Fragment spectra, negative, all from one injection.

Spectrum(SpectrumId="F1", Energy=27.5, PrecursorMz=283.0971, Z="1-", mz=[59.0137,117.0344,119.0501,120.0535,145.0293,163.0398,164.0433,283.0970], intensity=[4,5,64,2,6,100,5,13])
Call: Ion formula C17H15O4-; adduct and structure open. (p = 0.97).
Peaks: 59.0137 = C2H3O2- | 117.0344 = C8H5O- | 119.0501 = C8H7O- | 145.0293 = C9H5O2- | 163.0398 = C9H7O3- | 283.0970 = C17H15O4- (precursor)

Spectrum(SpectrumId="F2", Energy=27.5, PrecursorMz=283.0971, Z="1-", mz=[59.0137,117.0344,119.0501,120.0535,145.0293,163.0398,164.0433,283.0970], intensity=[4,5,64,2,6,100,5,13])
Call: Ion formula C17H15O4-; adduct and structure open. (p = 0.97).
Peaks: 59.0137 = C2H3O2- | 117.0344 = C8H5O- | 119.0501 = C8H7O- | 145.0293 = C9H5O2- | 163.0398 = C9H7O3- | 283.0970 = C17H15O4- (precursor)

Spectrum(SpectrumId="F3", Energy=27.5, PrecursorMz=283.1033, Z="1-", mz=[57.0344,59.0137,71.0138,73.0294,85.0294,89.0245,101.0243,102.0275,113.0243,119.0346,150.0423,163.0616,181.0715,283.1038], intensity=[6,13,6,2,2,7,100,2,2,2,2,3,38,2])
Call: Ion formula C10H19O9-; adduct and structure open. (p = 1.00).
Peaks: 57.0344 = C3H5O- | 59.0137 = C2H3O2- | 71.0138 = C3H3O2- | 89.0245 = C3H5O3- | 101.0243 = C4H5O3- | 181.0715 = C6H13O6- | 283.1038 = C10H19O9- (precursor)

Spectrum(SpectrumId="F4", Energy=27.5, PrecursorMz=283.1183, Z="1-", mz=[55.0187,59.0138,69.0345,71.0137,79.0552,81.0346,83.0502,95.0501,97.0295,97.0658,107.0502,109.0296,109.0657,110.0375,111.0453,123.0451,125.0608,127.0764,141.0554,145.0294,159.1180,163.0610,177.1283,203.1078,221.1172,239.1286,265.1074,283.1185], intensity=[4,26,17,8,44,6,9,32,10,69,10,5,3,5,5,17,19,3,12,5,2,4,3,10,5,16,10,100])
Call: Ion C14H19O6-, likely [M-H]- of C14H20O6; structure open. (p = 0.98).
Peaks: 55.0187 = C3H3O- | 59.0138 = C2H3O2- | 69.0345 = C4H5O- | 71.0137 = C3H3O2- | 79.0552 = C6H7- | 81.0346 = C5H5O- | 83.0502 = C5H7O- | 95.0501 = C6H7O- | 97.0295 = C5H5O2- | 97.0658 = C6H9O- | 107.0502 = C7H7O- | 109.0296 = C6H5O2- | 111.0453 = C6H7O2- | 123.0451 = C7H7O2- | 125.0608 = C7H9O2- | 141.0554 = C7H9O3- | 145.0294 = C9H5O2- | 163.0610 = C6H11O5- | 177.1283 = C12H17O- | 203.1078 = C13H15O2- loss of CH4O4 | 239.1286 = C13H19O4- loss of CO2 | 283.1185 = C14H19O6- (precursor)

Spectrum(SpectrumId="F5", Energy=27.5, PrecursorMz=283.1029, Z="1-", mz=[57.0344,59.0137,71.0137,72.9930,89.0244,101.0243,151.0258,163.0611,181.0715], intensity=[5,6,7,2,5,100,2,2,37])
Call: Ion formula C10H19O9-; adduct and structure open. (p = 1.00).
Peaks: 57.0344 = C3H5O- | 59.0137 = C2H3O2- | 71.0137 = C3H3O2- | 89.0244 = C3H5O3- | 101.0243 = C4H5O3- | 181.0715 = C6H13O6-

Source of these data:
Organism listed for the study: Osmanthus fragrans
Instrument: Q Exactive
Study: Reference metabolome of Osmanthus fragrans, several tissues, redundant spectra removed
